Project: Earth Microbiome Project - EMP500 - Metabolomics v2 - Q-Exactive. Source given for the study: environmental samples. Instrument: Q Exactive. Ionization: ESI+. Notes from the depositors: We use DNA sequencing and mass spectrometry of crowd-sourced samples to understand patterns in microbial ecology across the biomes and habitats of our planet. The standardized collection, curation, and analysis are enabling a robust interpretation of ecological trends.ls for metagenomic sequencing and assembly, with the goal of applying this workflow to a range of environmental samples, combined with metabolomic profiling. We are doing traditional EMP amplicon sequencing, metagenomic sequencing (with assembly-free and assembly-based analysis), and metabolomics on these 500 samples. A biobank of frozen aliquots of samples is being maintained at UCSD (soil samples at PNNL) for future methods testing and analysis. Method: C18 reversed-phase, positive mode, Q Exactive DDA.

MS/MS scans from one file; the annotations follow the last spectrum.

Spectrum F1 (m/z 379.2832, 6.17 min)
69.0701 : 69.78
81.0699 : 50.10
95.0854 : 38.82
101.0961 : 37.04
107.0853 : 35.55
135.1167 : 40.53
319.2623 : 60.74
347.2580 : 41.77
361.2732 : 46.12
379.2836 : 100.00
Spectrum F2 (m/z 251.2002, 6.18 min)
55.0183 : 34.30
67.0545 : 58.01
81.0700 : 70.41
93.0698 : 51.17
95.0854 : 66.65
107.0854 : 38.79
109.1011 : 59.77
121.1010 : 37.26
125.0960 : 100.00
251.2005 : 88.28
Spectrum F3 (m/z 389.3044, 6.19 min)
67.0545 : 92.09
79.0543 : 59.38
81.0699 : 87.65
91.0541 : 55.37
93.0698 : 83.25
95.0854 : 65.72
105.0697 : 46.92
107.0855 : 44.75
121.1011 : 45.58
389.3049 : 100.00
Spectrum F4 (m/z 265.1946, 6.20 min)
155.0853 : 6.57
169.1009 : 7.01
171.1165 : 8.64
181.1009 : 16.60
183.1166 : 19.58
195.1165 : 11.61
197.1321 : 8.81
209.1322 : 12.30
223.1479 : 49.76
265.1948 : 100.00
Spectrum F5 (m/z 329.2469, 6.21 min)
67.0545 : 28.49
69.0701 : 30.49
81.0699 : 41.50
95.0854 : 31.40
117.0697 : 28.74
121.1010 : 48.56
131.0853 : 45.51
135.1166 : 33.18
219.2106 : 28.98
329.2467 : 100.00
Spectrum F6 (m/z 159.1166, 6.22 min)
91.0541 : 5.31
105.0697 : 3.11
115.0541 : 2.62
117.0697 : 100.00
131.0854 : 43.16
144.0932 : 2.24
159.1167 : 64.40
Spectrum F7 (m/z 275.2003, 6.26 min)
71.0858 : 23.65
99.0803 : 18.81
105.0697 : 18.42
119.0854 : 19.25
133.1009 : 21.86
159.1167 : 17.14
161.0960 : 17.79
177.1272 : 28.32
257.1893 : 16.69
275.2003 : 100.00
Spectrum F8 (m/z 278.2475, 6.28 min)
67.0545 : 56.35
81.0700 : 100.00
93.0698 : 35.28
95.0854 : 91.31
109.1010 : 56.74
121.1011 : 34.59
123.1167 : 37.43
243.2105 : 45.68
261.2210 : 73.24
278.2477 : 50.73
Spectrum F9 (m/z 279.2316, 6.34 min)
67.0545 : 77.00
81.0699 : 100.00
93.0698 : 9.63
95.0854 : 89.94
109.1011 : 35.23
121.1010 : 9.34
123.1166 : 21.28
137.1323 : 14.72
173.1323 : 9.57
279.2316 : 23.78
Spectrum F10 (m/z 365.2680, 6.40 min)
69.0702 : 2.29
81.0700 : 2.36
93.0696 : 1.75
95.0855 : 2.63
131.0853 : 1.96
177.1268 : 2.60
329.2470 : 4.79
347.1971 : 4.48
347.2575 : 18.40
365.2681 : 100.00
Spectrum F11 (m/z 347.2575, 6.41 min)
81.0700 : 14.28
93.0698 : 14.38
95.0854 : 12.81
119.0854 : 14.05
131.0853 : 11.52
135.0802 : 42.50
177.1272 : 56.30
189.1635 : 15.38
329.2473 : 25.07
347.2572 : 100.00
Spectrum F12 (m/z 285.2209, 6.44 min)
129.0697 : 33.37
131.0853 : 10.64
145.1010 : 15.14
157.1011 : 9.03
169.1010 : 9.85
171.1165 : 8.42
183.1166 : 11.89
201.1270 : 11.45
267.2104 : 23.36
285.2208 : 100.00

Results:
F1 (379.2832): Ion formula C23H39O4+; adduct and structure open.
Peaks: 69.0701 C5H9+; 81.0699 C6H9+; 95.0854 C7H11+; 101.0961 C6H13O+; 107.0853 C8H11+; 135.1167 C10H15+; 319.2623 C21H35O2+ (loss of C2H4O2); 347.2580 C22H35O3+ (loss of CH4O); 361.2732 C23H37O3+ (loss of H2O); 379.2836 C23H39O4+ (precursor)
F2 (251.2002): Ion formula C16H27O2+; adduct and structure open.
Peaks: 55.0183 C3H3O+; 67.0545 C5H7+; 81.0700 C6H9+; 93.0698 C7H9+; 95.0854 C7H11+; 107.0854 C8H11+; 109.1011 C8H13+; 121.1010 C9H13+; 125.0960 C8H13O+; 251.2005 C16H27O2+ (precursor)
F3 (389.3044): Ion formula C25H41O3+; adduct and structure open.
Peaks: 67.0545 C5H7+; 79.0543 C6H7+; 81.0699 C6H9+; 91.0541 C7H7+; 93.0698 C7H9+; 95.0854 C7H11+; 105.0697 C8H9+; 107.0855 C8H11+; 121.1011 C9H13+; 389.3049 C25H41O3+ (precursor)
F4 (265.1946): Ion formula C20H25+; adduct and structure open.
Peaks: 155.0853 C12H11+; 169.1009 C13H13+ (loss of C7H12); 171.1165 C13H15+ (loss of C7H10); 181.1009 C14H13+ (loss of C6H12); 183.1166 C14H15+ (loss of C6H10); 195.1165 C15H15+ (loss of C5H10); 197.1321 C15H17+ (loss of C5H8); 209.1322 C16H17+ (loss of C4H8); 223.1479 C17H19+ (loss of C3H6); 265.1948 C20H25+ (precursor)
F5 (329.2469): Ion formula C22H33O2+; adduct and structure open.
Peaks: 67.0545 C5H7+; 69.0701 C5H9+; 81.0699 C6H9+; 95.0854 C7H11+; 117.0697 C9H9+; 121.1010 C9H13+; 131.0853 C10H11+; 135.1166 C10H15+; 219.2106 C16H27+; 329.2467 C22H33O2+ (precursor)
F6 (159.1166): Ion formula C12H15+; adduct and structure open.
Peaks: 91.0541 C7H7+ (loss of C5H8); 117.0697 C9H9+ (loss of C3H6); 131.0854 C10H11+ (loss of C2H4); 159.1167 C12H15+ (precursor)
F7 (275.2003): Ion formula C18H27O2+; adduct and structure open.
Peaks: 71.0858 C5H11+; 99.0803 C6H11O+; 105.0697 C8H9+; 119.0854 C9H11+; 133.1009 C10H13+; 159.1167 C12H15+; 161.0960 C11H13O+; 177.1272 C12H17O+ (loss of C6H10O); 257.1893 C18H25O+ (loss of H2O); 275.2003 C18H27O2+ (precursor)
F8 (278.2475): Ion formula C18H32NO+; adduct and structure open.
Peaks: 67.0545 C5H7+; 81.0700 C6H9+; 93.0698 C7H9+; 95.0854 C7H11+; 109.1010 C8H13+; 121.1011 C9H13+; 123.1167 C9H15+; 243.2105 C18H27+ (loss of H2O + NH3); 261.2210 C18H29O+ (loss of NH3); 278.2477 C18H32NO+ (precursor)
F9 (279.2316): Ion formula C18H31O2+; adduct and structure open. Likely class: Fatty Acyls.
Peaks: 67.0545 C5H7+; 81.0699 C6H9+; 93.0698 C7H9+; 95.0854 C7H11+; 109.1011 C8H13+; 121.1010 C9H13+; 123.1166 C9H15+; 137.1323 C10H17+; 279.2316 C18H31O2+ (precursor)
F10 (365.2680): Ion formula C22H37O4+; adduct and structure open.
Ranked candidates for C22H36O4 [M+H]+: Ciprostene (calcium salt), CCCCCC(O)C=CC1C(O)CC2(C)CC(=CCCCC(=O)O)CC12: 0.18; 9-(5,6-diformyl-4-pentylcyclohex-2-en-1-yl)nonanoic acid, CCCCCC1C=CC(CCCCCCCCC(=O)O)C(C=O)C1C=O: 0.03; none of these: 0.79
Peaks: 69.0702 C5H9+; 81.0700 C6H9+; 93.0696 C7H9+; 95.0855 C7H11+; 131.0853 C10H11+; 177.1268 C12H17O+; 329.2470 C22H33O2+ (loss of 2 H2O); 347.2575 C22H35O3+ (loss of H2O); 365.2681 C22H37O4+ (precursor)
F11 (347.2575): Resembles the [M+H-2H2O]+ spectrum of FA 18:2;O3 (m/z 293.2111); the precursor differs by +C4H6. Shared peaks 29, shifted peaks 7. That gives C22H35O3+. The link is tentative. Co-elutes with F10, which gives this ion as a fragment: possibly formed in the source.
Peaks: 81.0700 C6H9+; 93.0698 C7H9+; 95.0854 C7H11+; 119.0854 C9H11+; 131.0853 C10H11+; 135.0802 C9H11O+; 177.1272 C12H17O+; 189.1635 C14H21+; 329.2473 C22H33O2+ (loss of H2O); 347.2572 C22H35O3+ (precursor)
F12 (285.2209): Ion formula C20H29O+; adduct and structure open.
Peaks: 129.0697 C10H9+; 131.0853 C10H11+; 145.1010 C11H13+; 157.1011 C12H13+; 169.1010 C13H13+; 171.1165 C13H15+; 183.1166 C14H15+; 201.1270 C14H17O+ (loss of C6H12); 267.2104 C20H27+ (loss of H2O); 285.2208 C20H29O+ (precursor)
